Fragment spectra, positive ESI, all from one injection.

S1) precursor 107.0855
{"ions": [[53.0389,5,"C4H5+ loss of C4H6"],[65.0390,8,"C5H5+ loss of C3H6"],[79.0542,43,"C6H7+ loss of C2H4"],[88.9524,5],[91.0542,68,"C7H7+ loss of CH4"],[97.0076,15],[105.0699,40],[107.0855,100,"precursor"]]}
Annotation: Ion formula C8H11+; adduct and structure open. RT 6.8 min.

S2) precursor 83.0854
{"ions": [[55.0545,100,"C4H7+ loss of C2H4"],[83.0853,4,"precursor"]]}
Annotation: Ion formula C6H11+; adduct and structure open. RT 6.8 min.

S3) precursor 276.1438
{"ions": [[69.0336,4],[85.0284,5],[86.0964,100,"C5H12N+ loss of C7H10O6"],[97.0284,5],[127.0389,9,"C6H7O3+ loss of C6H15NO3"],[132.1019,17,"C6H14NO2+ loss of C6H8O4"],[145.0497,4,"C6H9O4+ loss of C6H13NO2"],[173.0444,7],[212.1278,6,"C11H18NO3+ loss of CH2O2 + H2O"],[276.1438,21,"precursor"]]}
Annotation: Level 3: related to the [M+H]+ ion of 3-hydroxypentanoyl leucine, CCC(O)CC(=O)NC(CC(C)C)C(=O)O, with +CO2 (+43.9898 Da). So [M+H]+ of C12H21NO6. Suggests a carboxyl group added. The formula is firmer than the structure. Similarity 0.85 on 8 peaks. RT 7.0 min.

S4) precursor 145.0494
{"ions": [[71.0493,26,"C4H7O+ loss of C2H2O3"],[81.0335,9,"C5H5O+ loss of CH2O2 + H2O"],[84.9597,7],[85.0281,9,"C4H5O2+ loss of C2H4O2"],[99.0440,100,"C5H7O2+ loss of CH2O2"],[116.9660,12],[121.9661,30],[122.0192,23],[127.0390,29,"C6H7O3+ loss of H2O"],[145.0494,22,"precursor"]]}
Annotation: Ion formula C6H9O4+; adduct and structure open. RT 7.0 min.

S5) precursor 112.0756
{"ions": [[56.0498,26,"C3H6N+ loss of C3H4O"],[70.9418,24],[70.9579,4],[84.0807,100,"C5H10N+ loss of CO"],[88.9523,16],[106.9628,4],[112.0756,36,"precursor"]]}
Annotation: Ion formula C6H10NO+; adduct and structure open. RT 7.0 min.

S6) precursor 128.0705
{"ions": [[55.0544,8,"C4H7+ loss of C2H3NO2"],[82.0651,64,"C5H8N+ loss of CH2O2"],[86.9926,7],[100.0242,24],[100.0758,15,"C5H10NO+ loss of CO"],[105.0033,32],[110.0600,10,"C6H8NO+ loss of H2O"],[118.0350,12],[123.0137,10],[128.0705,100,"precursor"]]}
Annotation: Ion formula C6H10NO2+; adduct and structure open. RT 7.0 min.

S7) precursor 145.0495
{"ions": [[71.0492,26,"C4H7O+ loss of C2H2O3"],[81.0334,8,"C5H5O+ loss of CH2O2 + H2O"],[85.0284,5,"C4H5O2+ loss of C2H4O2"],[99.0440,100,"C5H7O2+ loss of CH2O2"],[116.9662,8],[121.9661,25],[122.0192,50],[126.9553,5],[127.0391,28,"C6H7O3+ loss of H2O"],[145.0496,24,"precursor"]]}
Annotation: Ion formula C6H9O4+; adduct and structure open. RT 7.1 min.

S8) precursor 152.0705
{"ions": [[59.0731,5],[107.0491,3,"C7H7O+ loss of CH3NO"],[107.9599,5],[108.0447,3,"C6H6NO+ loss of C2H4O"],[110.0600,63,"C6H8NO+ loss of C2H2O"],[124.0393,4,"C6H6NO2+ loss of C2H4"],[134.0600,4,"C8H8NO+ loss of H2O"],[152.0706,100,"precursor"]]}
Annotation: Ion formula C8H10NO2+; adduct and structure open. RT 7.1 min.

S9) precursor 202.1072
{"ions": [[70.0652,100,"C4H8N+ loss of C5H8O4"],[73.0284,11,"C3H5O2+ loss of C6H11NO2"],[84.0807,8,"C5H10N+ loss of C4H6O4"],[86.9433,5],[114.0659,4],[143.0702,11,"C7H11O3+ loss of C2H5NO"],[158.0556,9],[202.1085,45,"precursor"]]}
Annotation: Ion formula C9H16NO4+; adduct and structure open. RT 7.2 min.

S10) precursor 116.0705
{"ions": [[55.0546,4,"C4H7+ loss of CH3NO2"],[70.0652,100,"C4H8N+ loss of CH2O2"],[72.9371,5],[74.9376,30],[92.9480,19],[110.9587,5],[116.0705,45,"precursor"]]}
Annotation: Ion formula C5H10NO2+; adduct and structure open. RT 7.2 min.
Structure candidates for C5H9NO2 [M+H]+, most likely first: Proline, O=C(O)C1CCCN1: 40% | none of these: 60%

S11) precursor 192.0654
{"ions": [[51.0478,2],[61.9872,2],[72.0807,3],[94.0649,6,"C6H8N+ loss of C4H2O3"],[146.0600,32,"C9H8NO+ loss of CH2O2"],[150.0549,10,"C8H8NO2+ loss of C2H2O"],[150.8811,3],[164.0706,4,"C9H10NO2+ loss of CO"],[174.0549,34,"C10H8NO2+ loss of H2O"],[192.0654,100,"precursor"]]}
Annotation: Ion formula C10H10NO3+; adduct and structure open. RT 7.4 min.

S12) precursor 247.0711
{"ions": [[130.0648,15,"C9H8N+ loss of C3H3NO4"],[158.0600,100,"C10H8NO+ loss of C2H3NO3"],[173.0708,37,"C10H9N2O+ loss of C2H2O3"],[174.0549,29,"C10H8NO2+ loss of C2H3NO2"],[175.0868,18,"C10H11N2O+ loss of C2O3"],[201.0661,18,"C11H9N2O2+ loss of CH2O2"],[201.0955,11],[201.9819,29],[202.0495,79,"C11H8NO3+ loss of CH3NO"],[219.0767,10,"C11H11N2O3+ loss of CO"]]}
Annotation: Ion C12H11N2O4+, likely [M+H]+ of C12H10N2O4; structure open. RT 7.5 min.
Structure candidates for C12H10N2O4 [M+H]+, most likely first: O=C1NC2(C(=O)O)CCC(=O)N2c2ccccc21: 15% | none of these: 85%

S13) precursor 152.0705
{"ions": [[58.0654,4],[92.0497,2,"C6H6N+ loss of C2H4O2"],[92.0817,3],[96.0809,2,"C6H10N+ loss of C2O2"],[107.9598,5],[110.0600,57,"C6H8NO+ loss of C2H2O"],[126.9160,3],[152.0706,100,"precursor"]]}
Annotation: Ion formula C8H10NO2+; adduct and structure open. Possibly formed in the source. RT 7.5 min.

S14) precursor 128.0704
{"ions": [[55.0545,4,"C4H7+ loss of C2H3NO2"],[55.9347,3],[72.0444,16,"C3H6NO+ loss of C3H4O"],[82.0651,35,"C5H8N+ loss of CH2O2"],[100.0242,7],[100.0757,56,"C5H10NO+ loss of CO"],[105.0034,11],[110.0601,4,"C6H8NO+ loss of H2O"],[118.0349,5],[128.0706,100,"precursor"]]}
Annotation: Ion formula C6H10NO2+; adduct and structure open. RT 7.5 min.

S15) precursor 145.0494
{"ions": [[62.9293,5],[71.0492,28,"C4H7O+ loss of C2H2O3"],[81.0335,10,"C5H5O+ loss of CH2O2 + H2O"],[85.0284,9,"C4H5O2+ loss of C2H4O2"],[99.0440,100,"C5H7O2+ loss of CH2O2"],[116.9664,6],[121.9661,31],[122.0192,68],[127.0389,26,"C6H7O3+ loss of H2O"],[145.0498,22,"precursor"]]}
Annotation: Ion formula C6H9O4+; adduct and structure open. RT 7.6 min.

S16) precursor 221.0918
{"ions": [[130.0651,7,"C9H8N+ loss of C2H5NO3"],[158.0600,13,"C10H8NO+ loss of CH5NO2"],[175.0865,100,"C10H11N2O+ loss of CH2O2"],[204.0656,4,"C11H10NO3+ loss of NH3"],[221.0919,34,"precursor"]]}
Annotation: Ion formula C11H13N2O3+; adduct and structure open. RT 7.6 min.

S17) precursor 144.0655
{"ions": [[70.0652,28,"C4H8N+ loss of C2H2O3"],[84.9596,38],[85.0284,25,"C4H5O2+ loss of C2H5NO"],[98.0600,100,"C5H8NO+ loss of CH2O2"],[98.0966,25],[116.9719,19],[117.0027,38],[120.9650,15],[126.0550,14,"C6H8NO2+ loss of H2O"],[144.0656,82,"precursor"]]}
Annotation: Ion formula C6H10NO3+; adduct and structure open. RT 7.6 min.

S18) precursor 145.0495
{"ions": [[57.0338,4,"C3H5O+ loss of C3H4O3"],[71.0492,27,"C4H7O+ loss of C2H2O3"],[81.0334,9,"C5H5O+ loss of CH2O2 + H2O"],[85.0284,7,"C4H5O2+ loss of C2H4O2"],[97.0075,4],[99.0440,100,"C5H7O2+ loss of CH2O2"],[121.9662,27],[122.0191,66],[127.0391,26,"C6H7O3+ loss of H2O"],[145.0496,20,"precursor"]]}
Annotation: Ion formula C6H9O4+; adduct and structure open. RT 7.7 min.

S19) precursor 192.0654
{"ions": [[58.0653,5],[131.9774,3],[133.0651,14,"C9H9O+ loss of CHNO2"],[146.0601,15,"C9H8NO+ loss of CH2O2"],[146.0964,8],[164.0696,3,"C9H10NO2+ loss of CO"],[174.0554,26,"C10H8NO2+ loss of H2O"],[192.0654,100,"precursor"]]}
Annotation: Ion C10H10NO3+, likely [M+H]+ of C10H9NO3; structure open. RT 7.7 min.
Structure candidates for C10H9NO3 [M+H]+, most likely first: (2-oxo-2,3-dihydro-1H-indol-3-yl)acetic acid, O=C(O)CC1C(O)=Nc2ccccc21: 33% | none of these: 67%

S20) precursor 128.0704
{"ions": [[55.0545,29,"C4H7+ loss of C2H3NO2"],[55.9346,12],[72.0808,39,"C4H10N+ loss of C2O2"],[82.0651,74,"C5H8N+ loss of CH2O2"],[83.0855,33],[100.0241,14],[100.0754,19,"C5H10NO+ loss of CO"],[105.0033,18],[110.0599,9,"C6H8NO+ loss of H2O"],[128.0705,100,"precursor"]]}
Annotation: Ion formula C6H10NO2+; adduct and structure open. Class: Carboxylic acids and derivatives. RT 7.7 min.
Structure candidates for C6H11NO3 [M+H-H2O]+, most likely first: N-Isobutyrylglycine, CC(C)C(=O)NCC(=O)O: 6% | 2-formamido-3-methylbutanoic acid, CC(C)C(NC=O)C(=O)O: 4% | none of these: 90%

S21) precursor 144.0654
{"ions": [[56.0498,16,"C3H6N+ loss of C3H4O3"],[70.0652,17,"C4H8N+ loss of C2H2O3"],[74.0601,9,"C3H8NO+ loss of C3H2O2"],[84.9597,14],[98.0600,100,"C5H8NO+ loss of CH2O2"],[102.0550,21,"C4H8NO2+ loss of C2H2O"],[116.9718,8],[120.9652,9],[126.0914,14],[144.0656,59,"precursor"]]}
Annotation: Ion formula C6H10NO3+; adduct and structure open. Class: Carboxylic acids and derivatives. RT 7.8 min.

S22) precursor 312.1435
{"ions": [[120.0807,100,"C8H10N+ loss of C7H12O6"],[166.0861,12,"C9H12NO2+ loss of C6H10O4"],[312.1437,14,"precursor"]]}
Annotation: Ion formula C15H22NO6+; adduct and structure open. Class: Carboxylic acids and derivatives. RT 7.8 min.

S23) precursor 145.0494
{"ions": [[62.9293,8],[71.0492,24,"C4H7O+ loss of C2H2O3"],[81.0335,10,"C5H5O+ loss of CH2O2 + H2O"],[85.0284,10,"C4H5O2+ loss of C2H4O2"],[97.0079,6],[99.0441,100,"C5H7O2+ loss of CH2O2"],[121.9662,60],[122.0192,94],[127.0389,28,"C6H7O3+ loss of H2O"],[145.0496,24,"precursor"]]}
Annotation: Ion formula C6H9O4+; adduct and structure open. RT 7.9 min.

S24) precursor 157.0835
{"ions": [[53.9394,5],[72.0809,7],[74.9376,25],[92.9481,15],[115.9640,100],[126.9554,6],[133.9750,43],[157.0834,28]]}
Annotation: Unassigned. RT 8.0 min.

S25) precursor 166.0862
{"ions": [[115.9639,7],[120.0808,100,"C8H10N+ phenylalanine immonium"],[142.9668,17],[166.0856,15,"precursor"]]}
Annotation: Phenylalanine, NC(Cc1ccccc1)C(=O)O; C9H11NO2, [M+H]+. No standard was run. RT 8.0 min.
Structure candidates for C9H11NO2 [M+H]+, most likely first: Phenylalanine, NC(Cc1ccccc1)C(=O)O: 91% | none of these: 9%

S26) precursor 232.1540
{"ions": [[60.0810,17,"C3H10N+ loss of C8H12O4"],[85.0284,100,"C4H5O2+ loss of C7H17NO2"],[173.0807,31,"C8H13O4+ loss of C3H9N"],[232.1540,87,"precursor"]]}
Annotation: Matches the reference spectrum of CAR 4:0: C11H22NO4, ion [M]+. RT 8.0 min.

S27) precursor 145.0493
{"ions": [[53.0389,6,"C4H5+ loss of C2H4O4"],[62.9292,7],[71.0491,28,"C4H7O+ loss of C2H2O3"],[81.0335,9,"C5H5O+ loss of CH2O2 + H2O"],[85.0284,9,"C4H5O2+ loss of C2H4O2"],[99.0440,100,"C5H7O2+ loss of CH2O2"],[121.9661,52],[122.0192,95],[127.0390,22,"C6H7O3+ loss of H2O"],[145.0495,22,"precursor"]]}
Annotation: Ion formula C6H9O4+; adduct and structure open. RT 8.0 min.

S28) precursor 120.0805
{"ions": [[78.9305,7],[82.0653,1,"C5H8N+ loss of C3H2"],[91.0542,2,"C7H7+ loss of CH3N"],[92.0493,1,"C6H6N+ loss of C2H4"],[93.0697,7,"C7H9+ loss of HCN"],[96.9411,4],[97.0075,12],[102.0224,1],[103.0542,24,"C8H7+ loss of NH3"],[120.0807,100,"precursor"]]}
Annotation: Ion formula C8H10N+; adduct and structure open. Possibly formed in the source. RT 8.1 min.

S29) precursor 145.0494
{"ions": [[62.9292,7],[71.0491,26,"C4H7O+ loss of C2H2O3"],[81.0334,10,"C5H5O+ loss of CH2O2 + H2O"],[85.0282,8,"C4H5O2+ loss of C2H4O2"],[97.0075,6],[99.0440,100,"C5H7O2+ loss of CH2O2"],[121.9661,57],[122.0192,97],[127.0389,26,"C6H7O3+ loss of H2O"],[145.0497,21,"precursor"]]}
Annotation: Ion formula C6H9O4+; adduct and structure open. RT 8.2 min.

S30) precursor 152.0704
{"ions": [[88.0182,3],[92.9003,3],[110.0600,58,"C6H8NO+ loss of C2H2O"],[129.0201,2],[134.0597,3,"C8H8NO+ loss of H2O"],[152.0706,100,"precursor"]]}
Annotation: Ion formula C8H10NO2+; adduct and structure open. RT 8.2 min.

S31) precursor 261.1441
{"ions": [[84.0443,23,"C4H6NO+ loss of C7H15NO4"],[86.0964,89,"C5H12N+ loss of C6H9NO5"],[130.0500,18,"C5H8NO3+ loss of C6H13NO2"],[132.1020,100,"C6H14NO2+ loss of C5H7NO3"],[198.1126,25,"C10H16NO3+ loss of CH5NO2"],[244.1176,27,"C11H18NO5+ loss of NH3"]]}
Annotation: Level 2: gamma-Glutamylleucine | C11H20N2O5 | [M+H]+ | CC(C)CC(NC(=O)CCC(N)C(=O)O)C(=O)O Isomers are not excluded. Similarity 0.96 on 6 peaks. RT 8.2 min.

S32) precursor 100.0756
{"ions": [[55.0545,87,"C4H7+ loss of CH3NO"],[57.0576,5],[72.0808,100,"C4H10N+ loss of CO"],[100.0756,64,"precursor"]]}
Annotation: Ion formula C5H10NO+; adduct and structure open. RT 8.2 min.

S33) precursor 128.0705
{"ions": [[55.0545,28,"C4H7+ loss of C2H3NO2"],[72.0807,46,"C4H10N+ loss of C2O2"],[82.0651,61,"C5H8N+ loss of CH2O2"],[86.9926,7],[100.0243,13],[100.0756,74,"C5H10NO+ loss of CO"],[105.0033,14],[110.0601,8,"C6H8NO+ loss of H2O"],[118.0349,7],[128.0705,100,"precursor"]]}
Annotation: Ion formula C6H10NO2+; adduct and structure open. RT 8.2 min.
Structure candidates for C6H11NO3 [M+H-H2O]+, most likely first: N-Isobutyrylglycine, CC(C)C(=O)NCC(=O)O: 6% | 2-formamido-3-methylbutanoic acid, CC(C)C(NC=O)C(=O)O: 4% | none of these: 90%

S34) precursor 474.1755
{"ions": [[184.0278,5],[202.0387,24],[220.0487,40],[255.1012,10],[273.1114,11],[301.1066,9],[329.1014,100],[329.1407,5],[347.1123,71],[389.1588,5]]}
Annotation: Unknown. RT 8.3 min.

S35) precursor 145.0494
{"ions": [[62.9292,6],[71.0492,21,"C4H7O+ loss of C2H2O3"],[81.0336,7,"C5H5O+ loss of CH2O2 + H2O"],[85.0283,7,"C4H5O2+ loss of C2H4O2"],[85.0648,12],[99.0441,100,"C5H7O2+ loss of CH2O2"],[121.9661,56],[122.0192,60],[127.0389,23,"C6H7O3+ loss of H2O"],[145.0498,25,"precursor"]]}
Annotation: Ion formula C6H9O4+; adduct and structure open. RT 8.3 min.

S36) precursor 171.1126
{"ions": [[72.0444,57,"C3H6NO+ loss of C5H9NO"],[83.0855,11,"C6H11+ loss of C2H4N2O2"],[89.0709,100,"C3H9N2O+ loss of C5H6O"],[126.0913,93,"C7H12NO+ loss of CH3NO"],[154.0861,17,"C8H12NO2+ loss of NH3"]]}
Annotation: Ion formula C8H15N2O2+; adduct and structure open. RT 8.3 min.

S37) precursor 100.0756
{"ions": [[55.0545,92,"C4H7+ loss of CH3NO"],[57.0576,5],[72.0808,100,"C4H10N+ loss of CO"],[100.0756,67,"precursor"]]}
Annotation: Ion formula C5H10NO+; adduct and structure open. RT 8.3 min.

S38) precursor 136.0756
{"ions": [[91.0542,100,"C7H7+ loss of CH3NO"],[118.0650,5,"C8H8N+ loss of H2O"],[119.0491,66,"C8H7O+ loss of NH3"],[136.0757,94,"precursor"]]}
Annotation: Ion formula C8H10NO+; adduct and structure open. RT 8.3 min.

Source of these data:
Organism: Homo sapiens
Material: serum
Method: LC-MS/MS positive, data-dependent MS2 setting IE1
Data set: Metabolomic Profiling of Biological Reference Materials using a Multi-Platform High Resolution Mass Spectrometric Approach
Tags: Metabolomics, Biofluid
